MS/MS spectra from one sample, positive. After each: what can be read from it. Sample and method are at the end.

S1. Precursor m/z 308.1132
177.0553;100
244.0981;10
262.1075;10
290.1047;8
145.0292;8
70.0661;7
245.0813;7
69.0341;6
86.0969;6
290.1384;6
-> Ion formula C15H18NO6+; adduct and structure open. RT 9.1 min.
Annotated peaks: 245.0813 = C14H13O4+ loss of CH5NO2; 244.0981 = C14H14NO3+ loss of CH2O2 + H2O; 177.0553 = C10H9O3+; 145.0292 = C9H5O2+; 86.0969 = C5H12N+; 70.0661 = C4H8N+; 69.0341 = C4H5O+

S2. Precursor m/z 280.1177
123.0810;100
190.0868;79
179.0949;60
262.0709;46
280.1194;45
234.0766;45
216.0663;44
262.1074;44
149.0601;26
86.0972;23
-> C14H18NO5+; most likely C14H17NO5 as [M+H]+. No structure assigned. RT 9.1 min.
Annotated peaks: 280.1194 = precursor; 234.0766 = C12H12NO4+ loss of C2H6O; 216.0663 = C12H10NO3+ loss of C2H8O2; 190.0868 = C11H12NO2+ loss of C3H6O3; 179.0949 = C10H13NO2+•; 149.0601 = C9H9O2+; 123.0810 = C8H11O+; 86.0972 = C5H12N+

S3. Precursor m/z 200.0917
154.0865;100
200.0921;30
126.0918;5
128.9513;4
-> Ion formula C9H14NO4+; adduct and structure open. Likely class: Carboxylic acids and derivatives. RT 9.1 min.
Annotated peaks: 200.0921 = precursor; 154.0865 = C8H12NO2+ loss of CH2O2; 126.0918 = C7H12NO+ loss of C2H2O3

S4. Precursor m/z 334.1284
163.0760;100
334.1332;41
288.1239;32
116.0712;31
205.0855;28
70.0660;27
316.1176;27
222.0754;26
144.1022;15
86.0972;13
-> C17H20NO6+; most likely C17H19NO6 as [M+H]+. No structure assigned. RT 9.1 min.
Annotated peaks: 334.1332 = precursor; 288.1239 = C16H18NO4+ loss of CH2O2; 163.0760 = C10H11O2+; 144.1022 = C7H14NO2+; 116.0712 = C5H10NO2+; 86.0972 = C5H12N+; 70.0660 = C4H8N+

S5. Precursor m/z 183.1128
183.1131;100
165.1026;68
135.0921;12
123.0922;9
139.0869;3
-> Ion formula C9H15N2O2+; adduct and structure open. RT 9.2 min.
Annotated peaks: 183.1131 = precursor; 165.1026 = C9H13N2O+ loss of H2O; 139.0869 = C7H11N2O+ loss of C2H4O; 135.0921 = C8H11N2+ loss of CH4O2; 123.0922 = C7H11N2+ loss of C2H4O2

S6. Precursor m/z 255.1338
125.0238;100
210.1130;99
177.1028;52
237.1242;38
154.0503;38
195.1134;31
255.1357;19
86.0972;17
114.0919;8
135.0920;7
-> C12H19N2O4+; most likely C12H18N2O4 as [M+H]+. No structure assigned. RT 9.2 min.
Annotated peaks: 255.1357 = precursor; 237.1242 = C12H17N2O3+ loss of H2O; 210.1130 = C11H16NO3+ loss of CH3NO; 195.1134 = C10H15N2O2+ loss of C2H4O2; 177.1028 = C10H13N2O+ loss of C2H6O3; 154.0503 = C7H8NO3+; 135.0920 = C8H11N2+; 125.0238 = C6H5O3+; 114.0919 = C6H12NO+; 86.0972 = C5H12N+

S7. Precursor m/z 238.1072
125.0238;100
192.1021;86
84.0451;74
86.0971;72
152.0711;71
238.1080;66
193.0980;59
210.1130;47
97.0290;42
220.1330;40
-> Ion formula C12H16NO4+; adduct and structure open. RT 9.2 min.
Annotated peaks: 238.1080 = precursor; 210.1130 = C11H16NO3+ loss of CO; 192.1021 = C11H14NO2+ loss of CH2O2; 152.0711 = C8H10NO2+ loss of C4H6O2; 125.0238 = C6H5O3+; 97.0290 = C5H5O2+; 86.0971 = C5H12N+; 84.0451 = C4H6NO+

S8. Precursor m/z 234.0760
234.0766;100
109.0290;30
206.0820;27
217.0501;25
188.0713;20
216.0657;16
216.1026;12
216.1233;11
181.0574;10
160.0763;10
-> Ion formula C12H12NO4+; adduct and structure open. RT 9.2 min.
Annotated peaks: 234.0766 = precursor; 217.0501 = C12H9O4+ loss of NH3; 216.0657 = C12H10NO3+ loss of H2O; 206.0820 = C11H12NO3+ loss of CO; 188.0713 = C11H10NO2+ loss of CH2O2; 160.0763 = C10H10NO+ loss of C2H2O3; 109.0290 = C6H5O2+

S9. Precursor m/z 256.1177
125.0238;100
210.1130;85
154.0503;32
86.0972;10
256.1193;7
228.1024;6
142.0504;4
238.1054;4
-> C12H18NO5+; most likely C12H17NO5 as [M+H]+. No structure assigned. Likely class: Carboxylic acids and derivatives. RT 9.2 min.
Annotated peaks: 256.1193 = precursor; 210.1130 = C11H16NO3+ loss of CH2O2; 154.0503 = C7H8NO3+; 142.0504 = C6H8NO3+; 125.0238 = C6H5O3+; 86.0972 = C5H12N+

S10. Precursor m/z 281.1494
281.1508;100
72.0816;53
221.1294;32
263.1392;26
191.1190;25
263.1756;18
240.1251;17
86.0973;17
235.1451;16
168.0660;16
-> Ion formula C14H21N2O4+; adduct and structure open. RT 9.2 min.
Annotated peaks: 281.1508 = precursor; 240.1251 = C12H18NO4+ loss of C2H3N; 235.1451 = C13H19N2O2+ loss of CH2O2; 221.1294 = C12H17N2O2+ loss of C2H4O2; 191.1190 = C11H15N2O+ loss of C3H6O3; 168.0660 = C8H10NO3+; 86.0973 = C5H12N+; 72.0816 = C4H10N+

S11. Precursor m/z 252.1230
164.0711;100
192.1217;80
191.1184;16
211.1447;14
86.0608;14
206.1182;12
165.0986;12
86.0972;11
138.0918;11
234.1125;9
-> C13H18NO4+; most likely C13H17NO4 as [M+H]+. No structure assigned. RT 9.3 min.
Annotated peaks: 206.1182 = C12H16NO2+ loss of CH2O2; 164.0711 = C9H10NO2+ loss of C4H8O2; 138.0918 = C8H12NO+; 86.0972 = C5H12N+; 86.0608 = C4H8NO+

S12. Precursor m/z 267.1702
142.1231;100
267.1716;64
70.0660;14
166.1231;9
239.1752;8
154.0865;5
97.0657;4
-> Ion formula C14H23N2O3+; adduct and structure open. Likely class: Carboxylic acids and derivatives. RT 9.3 min.
Annotated peaks: 267.1716 = precursor; 166.1231 = C10H16NO+; 154.0865 = C8H12NO2+; 142.1231 = C8H16NO+; 97.0657 = C6H9O+; 70.0660 = C4H8N+

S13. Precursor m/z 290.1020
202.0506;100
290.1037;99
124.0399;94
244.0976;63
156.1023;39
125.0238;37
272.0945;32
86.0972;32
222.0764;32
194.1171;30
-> C15H16NO5+; most likely C15H15NO5 as [M+H]+. No structure assigned. RT 9.3 min.
Annotated peaks: 290.1037 = precursor; 244.0976 = C14H14NO3+ loss of CH2O2; 222.0764 = C11H12NO4+ loss of C4H4O; 202.0506 = C11H8NO3+ loss of C4H8O2; 125.0238 = C6H5O3+; 124.0399 = C6H6NO2+

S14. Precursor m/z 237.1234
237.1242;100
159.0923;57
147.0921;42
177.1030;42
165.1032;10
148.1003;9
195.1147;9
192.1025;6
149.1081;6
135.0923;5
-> Ion formula C12H17N2O3+; adduct and structure open. RT 9.3 min.
Annotated peaks: 237.1242 = precursor; 192.1025 = C11H14NO2+ loss of CH3NO; 177.1030 = C10H13N2O+ loss of C2H4O2; 165.1032 = C9H13N2O+ loss of C3H4O2; 159.0923 = C10H11N2+ loss of C2H6O3; 149.1081 = C9H13N2+ loss of C3H4O3; 148.1003 = C9H12N2+•; 147.0921 = C9H11N2+ loss of C3H6O3; 135.0923 = C8H11N2+

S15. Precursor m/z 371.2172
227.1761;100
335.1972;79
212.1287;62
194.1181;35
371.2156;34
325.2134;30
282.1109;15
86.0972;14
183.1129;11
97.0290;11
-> Ion formula C18H31N2O6+; adduct and structure open. RT 9.4 min.
Annotated peaks: 371.2156 = precursor; 335.1972 = C18H27N2O4+ loss of 2 H2O; 325.2134 = C17H29N2O4+ loss of CH2O2; 282.1109 = C14H18O6+•; 227.1761 = C12H23N2O2+; 212.1287 = C11H18NO3+; 194.1181 = C11H16NO2+; 183.1129 = C9H15N2O2+; 97.0290 = C5H5O2+; 86.0972 = C5H12N+

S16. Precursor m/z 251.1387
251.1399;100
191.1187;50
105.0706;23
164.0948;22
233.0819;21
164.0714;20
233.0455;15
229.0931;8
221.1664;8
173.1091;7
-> Ion formula C13H19N2O3+; adduct and structure open. RT 9.4 min.
Annotated peaks: 251.1399 = precursor; 191.1187 = C11H15N2O+ loss of C2H4O2; 173.1091 = C11H13N2+ loss of C2H6O3; 164.0948 = C9H12N2O+•; 164.0714 = C9H10NO2+ loss of C4H9NO; 105.0706 = C8H9+

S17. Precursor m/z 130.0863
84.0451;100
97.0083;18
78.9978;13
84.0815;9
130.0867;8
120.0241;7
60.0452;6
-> Ion formula C6H12NO2+; adduct and structure open. RT 9.4 min.
Annotated peaks: 130.0867 = precursor; 84.0815 = C5H10N+ loss of CH2O2; 84.0451 = C4H6NO+ loss of C2H6O; 60.0452 = C2H6NO+ loss of C4H6O

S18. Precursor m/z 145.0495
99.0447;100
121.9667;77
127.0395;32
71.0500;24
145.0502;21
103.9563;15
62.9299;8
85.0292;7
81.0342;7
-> Ion formula C6H9O4+; adduct and structure open. RT 9.4 min.
Annotated peaks: 145.0502 = precursor; 127.0395 = C6H7O3+ loss of H2O; 99.0447 = C5H7O2+ loss of CH2O2; 85.0292 = C4H5O2+ loss of C2H4O2; 81.0342 = C5H5O+ loss of CH2O2 + H2O; 71.0500 = C4H7O+ loss of C2H2O3

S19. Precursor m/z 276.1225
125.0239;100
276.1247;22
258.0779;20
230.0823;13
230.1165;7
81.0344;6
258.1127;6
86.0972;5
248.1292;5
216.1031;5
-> Ion formula C15H18NO4+; adduct and structure open. RT 9.4 min.
Annotated peaks: 276.1247 = precursor; 258.1127 = C15H16NO3+ loss of H2O; 248.1292 = C14H18NO3+ loss of CO; 230.0823 = C13H12NO3+ loss of C2H6O; 216.1031 = C13H14NO2+ loss of C2H4O2; 125.0239 = C6H5O3+; 86.0972 = C5H12N+; 81.0344 = C5H5O+

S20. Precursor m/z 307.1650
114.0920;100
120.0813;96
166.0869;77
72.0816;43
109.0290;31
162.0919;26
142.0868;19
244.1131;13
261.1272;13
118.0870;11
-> Ion formula C16H23N2O4+; adduct and structure open. Likely class: Carboxylic acids and derivatives. RT 9.4 min.
Annotated peaks: 166.0869 = C9H12NO2+; 162.0919 = C10H12NO+; 142.0868 = C7H12NO2+; 120.0813 = C8H10N+; 118.0870 = C5H12NO2+; 114.0920 = C6H12NO+; 109.0290 = C6H5O2+; 72.0816 = C4H10N+

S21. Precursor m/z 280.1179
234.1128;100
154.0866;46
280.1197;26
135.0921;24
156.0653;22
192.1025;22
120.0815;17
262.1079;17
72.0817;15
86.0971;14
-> C14H18NO5+; most likely C14H17NO5 as [M+H]+. No structure assigned. RT 9.5 min.
Annotated peaks: 280.1197 = precursor; 262.1079 = C14H16NO4+ loss of H2O; 234.1128 = C13H16NO3+ loss of CH2O2; 192.1025 = C11H14NO2+ loss of C3H4O3; 156.0653 = C7H10NO3+; 154.0866 = C8H12NO2+; 120.0815 = C8H10N+; 86.0971 = C5H12N+; 72.0817 = C4H10N+

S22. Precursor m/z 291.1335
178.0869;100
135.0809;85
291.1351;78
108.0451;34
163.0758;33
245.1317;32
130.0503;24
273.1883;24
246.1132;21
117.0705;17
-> Ion formula C15H19N2O4+; adduct and structure open. RT 9.5 min.
Annotated peaks: 291.1351 = precursor; 246.1132 = C14H16NO3+ loss of CH3NO; 178.0869 = C10H12NO2+; 163.0758 = C10H11O2+; 135.0809 = C9H11O+; 130.0503 = C5H8NO3+; 117.0705 = C9H9+; 108.0451 = C6H6NO+

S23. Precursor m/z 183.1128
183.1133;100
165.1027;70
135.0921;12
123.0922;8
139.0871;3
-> Ion formula C9H15N2O2+; adduct and structure open. RT 9.5 min.
Annotated peaks: 183.1133 = precursor; 165.1027 = C9H13N2O+ loss of H2O; 139.0871 = C7H11N2O+ loss of C2H4O; 135.0921 = C8H11N2+ loss of CH4O2; 123.0922 = C7H11N2+ loss of C2H4O2

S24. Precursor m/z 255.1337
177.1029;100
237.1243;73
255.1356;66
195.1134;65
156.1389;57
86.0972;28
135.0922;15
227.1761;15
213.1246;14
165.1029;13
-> Ion formula C12H19N2O4+; adduct and structure open. RT 9.5 min.
Annotated peaks: 255.1356 = precursor; 237.1243 = C12H17N2O3+ loss of H2O; 213.1246 = C10H17N2O3+ loss of C2H2O; 195.1134 = C10H15N2O2+ loss of C2H4O2; 177.1029 = C10H13N2O+ loss of C2H6O3; 165.1029 = C9H13N2O+ loss of C3H6O3; 156.1389 = C9H18NO+ loss of C3HNO3; 135.0922 = C8H11N2+; 86.0972 = C5H12N+

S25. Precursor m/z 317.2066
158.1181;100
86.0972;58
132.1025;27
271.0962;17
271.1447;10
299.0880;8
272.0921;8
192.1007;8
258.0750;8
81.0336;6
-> C15H29N2O5+; most likely C15H28N2O5 as [M+H]+. No structure assigned. Likely class: Carboxylic acids and derivatives. RT 9.5 min.
Annotated peaks: 158.1181 = C8H16NO2+; 132.1025 = C6H14NO2+; 86.0972 = C5H12N+; 81.0336 = C5H5O+

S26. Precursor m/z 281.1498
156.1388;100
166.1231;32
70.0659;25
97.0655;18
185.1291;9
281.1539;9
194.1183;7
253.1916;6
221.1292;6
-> Best ion formula, uncertain: C14H21N2O4+. RT 9.6 min.
Annotated peaks: 281.1539 = precursor; 221.1292 = C12H17N2O2+ loss of C2H4O2; 194.1183 = C11H16NO2+ loss of C3H5NO2; 185.1291 = C9H17N2O2+ loss of C5H4O2; 166.1231 = C10H16NO+; 156.1388 = C9H18NO+; 97.0655 = C6H9O+; 70.0659 = C4H8N+

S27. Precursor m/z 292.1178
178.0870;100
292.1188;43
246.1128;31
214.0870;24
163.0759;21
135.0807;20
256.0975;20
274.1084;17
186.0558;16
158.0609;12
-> Ion formula C15H18NO5+; adduct and structure open. RT 9.6 min.
Annotated peaks: 292.1188 = precursor; 274.1084 = C15H16NO4+ loss of H2O; 256.0975 = C15H14NO3+ loss of 2 H2O; 246.1128 = C14H16NO3+ loss of CH2O2; 214.0870 = C13H12NO2+ loss of C2H6O3; 186.0558 = C11H8NO2+; 178.0870 = C10H12NO2+; 163.0759 = C10H11O2+; 158.0609 = C10H8NO+; 135.0807 = C9H11O+

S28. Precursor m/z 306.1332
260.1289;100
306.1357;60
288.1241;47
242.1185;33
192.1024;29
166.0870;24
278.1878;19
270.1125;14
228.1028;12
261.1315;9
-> C16H20NO5+; most likely C16H19NO5 as [M+H]+. No structure assigned. RT 9.6 min.
Annotated peaks: 306.1357 = precursor; 288.1241 = C16H18NO4+ loss of H2O; 260.1289 = C15H18NO3+ loss of CH2O2; 242.1185 = C15H16NO2+ loss of CH2O2 + H2O; 228.1028 = C14H14NO2+ loss of C2H6O3; 192.1024 = C11H14NO2+; 166.0870 = C9H12NO2+

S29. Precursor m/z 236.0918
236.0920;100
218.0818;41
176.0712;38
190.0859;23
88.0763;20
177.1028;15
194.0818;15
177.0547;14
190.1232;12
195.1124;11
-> Ion formula C12H14NO4+; adduct and structure open. RT 9.6 min.
Annotated peaks: 236.0920 = precursor; 218.0818 = C12H12NO3+ loss of H2O; 194.0818 = C10H12NO3+ loss of C2H2O; 177.0547 = C10H9O3+ loss of C2H5NO; 176.0712 = C10H10NO2+ loss of C2H4O2; 88.0763 = C4H10NO+

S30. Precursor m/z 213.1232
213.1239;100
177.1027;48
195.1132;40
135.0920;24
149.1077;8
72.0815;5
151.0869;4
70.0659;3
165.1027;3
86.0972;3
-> Ion formula C10H17N2O3+; adduct and structure open. Likely class: Diazines. May be an in-source fragment. RT 9.6 min.
Annotated peaks: 213.1239 = precursor; 195.1132 = C10H15N2O2+ loss of H2O; 177.1027 = C10H13N2O+ loss of 2 H2O; 165.1027 = C9H13N2O+ loss of CH4O2; 151.0869 = C8H11N2O+ loss of C2H6O2; 149.1077 = C9H13N2+ loss of CH2O2 + H2O; 135.0920 = C8H11N2+ loss of C2H6O3; 86.0972 = C5H12N+; 72.0815 = C4H10N+; 70.0659 = C4H8N+

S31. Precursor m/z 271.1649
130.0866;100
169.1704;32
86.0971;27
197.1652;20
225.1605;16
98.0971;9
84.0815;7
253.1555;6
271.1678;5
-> Ion formula C13H23N2O4+; adduct and structure open. Likely class: Carboxylic acids and derivatives. RT 9.7 min.
Annotated peaks: 271.1678 = precursor; 253.1555 = C13H21N2O3+ loss of H2O; 225.1605 = C12H21N2O2+ loss of CH2O2; 197.1652 = C11H21N2O+ loss of C2H2O3; 169.1704 = C10H21N2+; 130.0866 = C6H12NO2+; 98.0971 = C6H12N+; 86.0971 = C5H12N+; 84.0815 = C5H10N+

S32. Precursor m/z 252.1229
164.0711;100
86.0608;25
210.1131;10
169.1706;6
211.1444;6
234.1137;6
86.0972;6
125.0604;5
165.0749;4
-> C13H18NO4+; most likely C13H17NO4 as [M+H]+. No structure assigned. RT 9.7 min.
Annotated peaks: 234.1137 = C13H16NO3+ loss of H2O; 210.1131 = C11H16NO3+ loss of C2H2O; 164.0711 = C9H10NO2+ loss of C4H8O2; 125.0604 = C7H9O2+; 86.0972 = C5H12N+; 86.0608 = C4H8NO+

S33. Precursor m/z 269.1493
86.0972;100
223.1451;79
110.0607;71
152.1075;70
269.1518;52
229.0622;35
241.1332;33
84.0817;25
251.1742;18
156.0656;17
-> C13H21N2O4+; most likely C13H20N2O4 as [M+H]+. No structure assigned. Likely class: Carboxylic acids and derivatives. RT 9.7 min.
Annotated peaks: 269.1518 = precursor; 223.1451 = C12H19N2O2+ loss of CH2O2; 156.0656 = C7H10NO3+; 152.1075 = C9H14NO+; 110.0607 = C6H8NO+; 86.0972 = C5H12N+; 84.0817 = C5H10N+

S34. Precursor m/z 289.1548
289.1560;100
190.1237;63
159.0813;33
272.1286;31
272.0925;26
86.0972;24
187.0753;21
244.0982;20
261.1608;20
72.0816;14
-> C16H21N2O3+; most likely C16H20N2O3 as [M+H]+. No structure assigned. RT 9.7 min.
Annotated peaks: 289.1560 = precursor; 272.1286 = C16H18NO3+ loss of NH3; 261.1608 = C15H21N2O2+ loss of CO; 244.0982 = C14H14NO3+ loss of C2H7N; 190.1237 = C12H16NO+ loss of C4H5NO2; 187.0753 = C12H11O2+; 159.0813 = C11H11O+; 86.0972 = C5H12N+; 72.0816 = C4H10N+

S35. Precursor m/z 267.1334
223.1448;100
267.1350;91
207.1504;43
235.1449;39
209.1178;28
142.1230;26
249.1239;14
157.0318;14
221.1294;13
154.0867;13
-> Best ion formula, uncertain: C13H19N2O4+. RT 9.7 min.
Annotated peaks: 267.1350 = precursor; 249.1239 = C13H17N2O3+ loss of H2O; 223.1448 = C12H19N2O2+ loss of CO2; 221.1294 = C12H17N2O2+ loss of CH2O2; 209.1178 = C12H17O3+ loss of CH2N2O; 154.0867 = C8H12NO2+; 142.1230 = C8H16NO+

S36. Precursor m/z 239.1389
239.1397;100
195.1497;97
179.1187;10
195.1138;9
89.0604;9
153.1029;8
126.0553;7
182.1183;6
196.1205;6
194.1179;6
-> Ion formula C12H19N2O3+; adduct and structure open. RT 9.7 min.
Annotated peaks: 239.1397 = precursor; 195.1497 = C11H19N2O+ loss of CO2; 195.1138 = C10H15N2O2+ loss of C2H4O; 194.1179 = C11H16NO2+ loss of CH3NO; 182.1183 = C10H16NO2+ loss of C2H3NO; 179.1187 = C10H15N2O+ loss of C2H4O2; 153.1029 = C8H13N2O+ loss of C4H6O2; 126.0553 = C6H8NO2+

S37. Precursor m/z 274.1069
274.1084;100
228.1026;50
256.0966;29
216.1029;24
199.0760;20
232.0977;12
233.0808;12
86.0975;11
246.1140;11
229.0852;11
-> Ion formula C15H16NO4+; adduct and structure open. RT 9.7 min.
Annotated peaks: 274.1084 = precursor; 246.1140 = C14H16NO3+ loss of CO; 232.0977 = C13H14NO3+ loss of C2H2O; 228.1026 = C14H14NO2+ loss of CH2O2; 216.1029 = C13H14NO2+ loss of C2H2O2; 199.0760 = C13H11O2+ loss of C2H5NO2

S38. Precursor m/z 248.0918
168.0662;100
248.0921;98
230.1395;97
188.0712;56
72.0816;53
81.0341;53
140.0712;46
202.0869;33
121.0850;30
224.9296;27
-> Ion formula C13H14NO4+; adduct and structure open. RT 9.7 min.
Annotated peaks: 248.0921 = precursor; 202.0869 = C12H12NO2+ loss of CH2O2; 188.0712 = C11H10NO2+ loss of C2H4O2; 168.0662 = C8H10NO3+ loss of C5H4O; 140.0712 = C7H10NO2+; 81.0341 = C5H5O+

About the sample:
Source given for the study: cereal vinegar sediment (food)
Instrument: Q Exactive HF-X
Material: cereal vinegar sediment
Extract: 80% methanol
Method: positive mode, HSS T3, Q Exactive HF-X
Study: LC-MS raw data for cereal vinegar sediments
Keywords: cereal vinegar sediment, LC-MS
